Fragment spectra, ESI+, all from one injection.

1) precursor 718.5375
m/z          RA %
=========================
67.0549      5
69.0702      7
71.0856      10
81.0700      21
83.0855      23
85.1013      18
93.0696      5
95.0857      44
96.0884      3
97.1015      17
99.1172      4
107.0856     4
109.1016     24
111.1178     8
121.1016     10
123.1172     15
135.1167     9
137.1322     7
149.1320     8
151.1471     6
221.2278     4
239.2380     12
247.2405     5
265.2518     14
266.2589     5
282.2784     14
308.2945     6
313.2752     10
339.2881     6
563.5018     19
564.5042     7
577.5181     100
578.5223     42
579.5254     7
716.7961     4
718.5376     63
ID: Fragments are those of a phosphatidylethanolamine. Mass fits PE 34:1, C39H76NO8P, as [M+H]+. RT 18.7 min.
Peaks: 67.0549 = C5H7+; 69.0702 = C5H9+; 71.0856 = C5H11+; 81.0700 = C6H9+; 83.0855 = C6H11+; 85.1013 = C6H13+; 93.0696 = C7H9+; 95.0857 = C7H11+; 97.1015 = C7H13+; 107.0856 = C8H11+; 109.1016 = C8H13+; 111.1178 = C8H15+; 121.1016 = C9H13+; 123.1172 = C9H15+; 135.1167 = C10H15+; 137.1322 = C10H17+; 149.1320 = C11H17+; 151.1471 = C11H19+; 239.2380 = C16H31O+; 247.2405 = C18H31+; 265.2518 = C18H33O+; 282.2784 = C18H36NO+; 308.2945 = C20H38NO+; 313.2752 = C19H37O3+; 339.2881 = C21H39O3+; 563.5018 = C36H67O4+ (C3H10NO4P lost); 577.5181 = C37H69O4+ (C2H8NO4P lost); 718.5376 = C39H77NO8P+ precursor

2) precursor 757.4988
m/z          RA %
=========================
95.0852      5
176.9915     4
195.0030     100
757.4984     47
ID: Ion C39H75NaO10P+, likely [M+Na]+ of C39H75O10P; structure open. Likely class: Glycerophospholipids. RT 19.0 min.
Peaks: 95.0852 = C7H11+; 176.9915 = C3H7NaO5P+; 195.0030 = C3H9NaO6P+; 757.4984 = C39H75NaO10P+ precursor

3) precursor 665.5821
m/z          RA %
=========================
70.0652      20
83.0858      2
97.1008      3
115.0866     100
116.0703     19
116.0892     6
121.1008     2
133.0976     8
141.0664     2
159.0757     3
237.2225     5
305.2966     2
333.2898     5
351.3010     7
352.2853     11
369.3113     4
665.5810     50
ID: Ion C40H77N2O5+, likely [M+H]+ of C40H76N2O5; structure open. Likely class: Carboxylic acids and derivatives. RT 19.0 min.
Peaks: 70.0652 = C4H8N+; 115.0866 = C5H11N2O+; 116.0703 = C5H10NO2+; 133.0976 = C5H13N2O2+; 237.2225 = C16H29O+; 333.2898 = C21H37N2O+; 351.3010 = C21H39N2O2+; 352.2853 = C21H38NO3+; 369.3113 = C21H41N2O3+; 665.5810 = C40H77N2O5+ precursor
Possible structures for C40H76N2O5 [M+H]+ (probability): CCCCCCCCCCCCCC(CC(=O)NC(CCCN)C(=O)O)OC(=O)CCCCCCCCCC1CC1CCCCCC (0.47); CCCCCCCCCC=CCCCCCCCC(=O)OC(CCCCCCCC)CCCCCCC(=O)NC(CCCN)C(=O)O (0.12); CCCCCCC=CCCCCCCCC(=O)OC(CCCCCCCCCC)CCCCCCCC(=O)NC(CCCN)C(=O)O (0.03); other (0.38)

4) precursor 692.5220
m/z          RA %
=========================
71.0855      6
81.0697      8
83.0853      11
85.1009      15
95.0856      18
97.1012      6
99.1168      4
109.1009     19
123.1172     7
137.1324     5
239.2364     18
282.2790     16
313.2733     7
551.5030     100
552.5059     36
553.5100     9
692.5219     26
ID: PE 32:0, C37H74NO8P, [M+H]+; phosphatidylethanolamine by its class-specific fragments. Only the total of carbons and double bonds is known. RT 19.1 min.
Peaks: 71.0855 = C5H11+; 81.0697 = C6H9+; 83.0853 = C6H11+; 85.1009 = C6H13+; 95.0856 = C7H11+; 97.1012 = C7H13+; 99.1168 = C7H15+; 109.1009 = C8H13+; 123.1172 = C9H15+; 137.1324 = C10H17+; 239.2364 = C16H31O+; 282.2790 = C18H36NO+; 313.2733 = C19H37O3+; 551.5030 = C35H67O4+ (C2H8NO4P lost); 692.5219 = C37H75NO8P+ precursor

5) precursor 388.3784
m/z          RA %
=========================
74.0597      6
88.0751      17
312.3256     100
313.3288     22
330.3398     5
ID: Composition C23H50NO3+; not identified further. RT 19.3 min.
Peaks: 74.0597 = C3H8NO+; 88.0751 = C4H10NO+; 312.3256 = C20H42NO+ (C3H8O2 lost)

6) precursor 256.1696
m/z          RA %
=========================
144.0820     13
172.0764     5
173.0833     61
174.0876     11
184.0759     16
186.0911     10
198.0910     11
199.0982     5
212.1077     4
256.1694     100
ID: Composition C17H22NO+; not identified further. Likely class: Quinolines and derivatives. RT 19.5 min.
Peaks: 172.0764 = C11H10NO+ (C6H12 lost); 173.0833 = C11H11NO+•; 184.0759 = C12H10NO+ (C5H12 lost); 186.0911 = C12H12NO+ (C5H10 lost); 198.0910 = C13H12NO+ (C4H10 lost); 212.1077 = C14H14NO+ (C3H8 lost); 256.1694 = C17H22NO+ precursor

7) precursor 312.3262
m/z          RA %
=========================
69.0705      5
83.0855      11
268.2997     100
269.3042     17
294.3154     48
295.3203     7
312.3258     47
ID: Ion C20H42NO+, likely [M+H]+ of C20H41NO; structure open. RT 19.5 min.
Peaks: 69.0705 = C5H9+; 83.0855 = C6H11+; 268.2997 = C18H38N+ (C2H4O lost); 294.3154 = C20H40N+ (H2O lost); 312.3258 = C20H42NO+ precursor

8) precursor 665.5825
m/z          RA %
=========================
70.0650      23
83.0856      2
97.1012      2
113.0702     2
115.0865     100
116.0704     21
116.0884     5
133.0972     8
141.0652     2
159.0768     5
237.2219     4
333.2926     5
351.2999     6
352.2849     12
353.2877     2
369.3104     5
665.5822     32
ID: Ion C40H77N2O5+, likely [M+H]+ of C40H76N2O5; structure open. Likely class: Carboxylic acids and derivatives. RT 19.5 min.
Peaks: 70.0650 = C4H8N+; 115.0865 = C5H11N2O+; 116.0704 = C5H10NO2+; 133.0972 = C5H13N2O2+; 159.0768 = C6H11N2O3+; 351.2999 = C21H39N2O2+; 352.2849 = C21H38NO3+; 369.3104 = C21H41N2O3+; 665.5822 = C40H77N2O5+ precursor
Possible structures for C40H76N2O5 [M+H]+ (probability): CCCCCCCCCCCCCC(CC(=O)NC(CCCN)C(=O)O)OC(=O)CCCCCCCCCC1CC1CCCCCC (0.47); CCCCCCCCCC=CCCCCCCCC(=O)OC(CCCCCCCC)CCCCCCC(=O)NC(CCCN)C(=O)O (0.12); CCCCCCC=CCCCCCCCC(=O)OC(CCCCCCCCCC)CCCCCCCC(=O)NC(CCCN)C(=O)O (0.03); other (0.38)

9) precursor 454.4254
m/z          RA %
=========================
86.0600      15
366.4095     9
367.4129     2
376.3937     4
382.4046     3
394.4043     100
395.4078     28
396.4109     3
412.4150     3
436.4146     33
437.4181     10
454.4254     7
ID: Ion C28H56NO3+, likely [M+H]+ of C28H55NO3; structure open. RT 19.6 min.
Peaks: 86.0600 = C4H8NO+; 366.4095 = C25H52N+ (C3H4O3 lost); 376.3937 = C26H50N+ (C2H6O3 lost); 394.4043 = C26H52NO+ (C2H4O2 lost); 436.4146 = C28H54NO2+ (H2O lost); 454.4254 = C28H56NO3+ precursor
Possible structures for C28H55NO3 [M+H]+ (probability): CCCCCCCCCCCCCCCCCCCCCCCC(=O)C(CO)NC(C)=O (in silico) (0.12); other (0.88)

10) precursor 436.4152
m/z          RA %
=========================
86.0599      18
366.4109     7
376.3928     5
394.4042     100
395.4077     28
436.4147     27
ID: Composition C28H54NO2+; not identified further. This ion alone may not settle the call. RT 19.6 min.
Peaks: 86.0599 = C4H8NO+; 366.4109 = C25H52N+ (C3H2O2 lost); 376.3928 = C26H50N+ (C2H4O2 lost); 394.4042 = C26H52NO+ (C2H2O lost); 436.4147 = C28H54NO2+ precursor

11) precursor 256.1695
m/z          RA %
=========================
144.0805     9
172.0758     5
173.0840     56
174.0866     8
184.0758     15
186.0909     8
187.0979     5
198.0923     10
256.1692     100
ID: C17H21NO, seen as [M+H]+. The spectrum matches 2-(2-Heptenyl)-3-methyl-4-quinolinol, CCCCC=CCc1[nH]c2ccccc2c(=O)c1C (MSI level 2). Compound class: Organoheterocyclic compounds / Quinolines and derivatives. RT 20.2 min.
Peaks: 144.0805 = C10H10N+ (C7H12O lost); 172.0758 = C11H10NO+ (C6H12 lost); 173.0840 = C11H11NO+•; 184.0758 = C12H10NO+ (C5H12 lost); 186.0909 = C12H12NO+ (C5H10 lost); 198.0923 = C13H12NO+ (C4H10 lost); 256.1692 = C17H22NO+ precursor

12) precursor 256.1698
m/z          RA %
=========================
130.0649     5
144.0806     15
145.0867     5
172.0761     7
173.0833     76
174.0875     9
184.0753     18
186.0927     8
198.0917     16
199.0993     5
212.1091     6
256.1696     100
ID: Composition C17H22NO+; not identified further. Likely class: Quinolines and derivatives. RT 21.2 min.
Peaks: 130.0649 = C9H8N+ (C8H14O lost); 144.0806 = C10H10N+ (C7H12O lost); 172.0761 = C11H10NO+ (C6H12 lost); 173.0833 = C11H11NO+•; 184.0753 = C12H10NO+ (C5H12 lost); 198.0917 = C13H12NO+ (C4H10 lost); 256.1696 = C17H22NO+ precursor

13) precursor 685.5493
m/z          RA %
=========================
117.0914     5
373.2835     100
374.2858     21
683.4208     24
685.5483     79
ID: Composition C40H74N2NaO5+; not identified further. Likely class: Carboxylic acids and derivatives. RT 21.7 min.
Peaks: 117.0914 = C6H13O2+; 685.5483 = C40H74N2NaO5+ precursor
Possible structures for C40H74N2O5 [M+Na]+ (probability): Cepaciamide A, CCCCCCCCCCCCCC(CC(=O)NC1CCCNC1=O)OC(=O)C(O)CCC1CC1CCCCCCCCCCCC (0.16); CCCCCCCCCCCCCC(CC(=O)NC1CCCNC1=O)OC(=O)C(O)CCCCCCCCC1CC1CCCCCC (0.11); other (0.73)

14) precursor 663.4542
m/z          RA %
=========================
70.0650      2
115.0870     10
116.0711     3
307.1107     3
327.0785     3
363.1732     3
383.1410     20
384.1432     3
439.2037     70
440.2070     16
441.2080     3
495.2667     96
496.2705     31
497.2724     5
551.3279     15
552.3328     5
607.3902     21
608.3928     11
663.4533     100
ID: Putatively Tris(2,4-di-tert-butylphenyl)phosphate (C42H63O4P, [M+H]+): CC(C)(C)c1ccc(OP(=O)(Oc2ccc(C(C)(C)C)cc2C(C)(C)C)Oc2ccc(C(C)(C)C)cc2C(C)(C)C)c(C(C)(C)C)c1. (Organic acids and derivatives / Organic phosphoric acids and derivatives). RT 22.5 min.
Peaks: 383.1410 = C22H24O4P+; 439.2037 = C26H32O4P+; 495.2667 = C30H40O4P+ (C12H24 lost); 551.3279 = C34H48O4P+ (C8H16 lost); 607.3902 = C38H56O4P+ (C4H8 lost); 663.4533 = C42H64O4P+ precursor

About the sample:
Organism: Burkholderia
MS platform: impact
Preparation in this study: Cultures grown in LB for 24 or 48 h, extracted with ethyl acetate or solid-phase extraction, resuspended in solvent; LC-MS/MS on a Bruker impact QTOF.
Time: 48 h
Strain: Burkholderia cenocepacia K56-2
Extract: ethyl acetate
Medium: LB
Title: Burkholderia trimethoprim LB
Tags: Burkholderia, Trimethoprim
